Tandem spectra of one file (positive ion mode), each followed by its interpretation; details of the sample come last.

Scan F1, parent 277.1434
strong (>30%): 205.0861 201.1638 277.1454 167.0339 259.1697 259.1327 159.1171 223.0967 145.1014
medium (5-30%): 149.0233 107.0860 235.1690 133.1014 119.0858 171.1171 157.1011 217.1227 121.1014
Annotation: Composition C16H21O4+; not identified further. Observed at 9.8 min.
Peaks: 107.0860 C8H11+; 119.0858 C9H11+; 121.1014 C9H13+; 149.0233 C8H5O3+; 157.1011 C12H13+; 159.1171 C12H15+; 167.0339 C8H7O4+; 171.1171 C13H15+; 205.0861 C12H13O3+; 217.1227 C14H17O2+; 223.0967 C12H15O4+; 259.1327 C16H19O3+; 277.1454 precursor

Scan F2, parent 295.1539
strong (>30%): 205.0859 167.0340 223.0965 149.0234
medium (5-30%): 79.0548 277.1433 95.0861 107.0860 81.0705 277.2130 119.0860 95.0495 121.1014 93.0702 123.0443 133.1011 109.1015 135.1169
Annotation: Ion C16H23O5+, likely [M+H]+ of C16H22O5; structure open. Likely class: Benzene and substituted derivatives. Observed at 9.8 min.
Peaks: 79.0548 C6H7+; 81.0705 C6H9+; 93.0702 C7H9+; 95.0495 C6H7O+; 95.0861 C7H11+; 107.0860 C8H11+; 109.1015 C8H13+; 119.0860 C9H11+; 121.1014 C9H13+; 123.0443 C7H7O2+; 135.1169 C10H15+; 149.0234 C8H5O3+; 167.0340 C8H7O4+; 205.0859 C12H13O3+; 223.0965 C12H15O4+; 277.1433 C16H21O4+

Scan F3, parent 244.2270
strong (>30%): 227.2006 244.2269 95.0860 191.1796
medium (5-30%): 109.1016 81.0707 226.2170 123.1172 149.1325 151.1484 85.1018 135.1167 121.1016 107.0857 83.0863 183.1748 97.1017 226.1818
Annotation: Composition C14H30NO2+; not identified further. Observed at 9.8 min.
Peaks: 81.0707 C6H9+; 83.0863 C6H11+; 85.1018 C6H13+; 95.0860 C7H11+; 97.1017 C7H13+; 107.0857 C8H11+; 109.1016 C8H13+; 121.1016 C9H13+; 123.1172 C9H15+; 149.1325 C11H17+; 151.1484 C11H19+; 183.1748 C12H23O+; 191.1796 C14H23+; 226.2170 C14H28NO+; 227.2006 C14H27O2+; 244.2269 precursor

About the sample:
Source given for the study: environmental samples
Acquired on: Q Exactive
Preparation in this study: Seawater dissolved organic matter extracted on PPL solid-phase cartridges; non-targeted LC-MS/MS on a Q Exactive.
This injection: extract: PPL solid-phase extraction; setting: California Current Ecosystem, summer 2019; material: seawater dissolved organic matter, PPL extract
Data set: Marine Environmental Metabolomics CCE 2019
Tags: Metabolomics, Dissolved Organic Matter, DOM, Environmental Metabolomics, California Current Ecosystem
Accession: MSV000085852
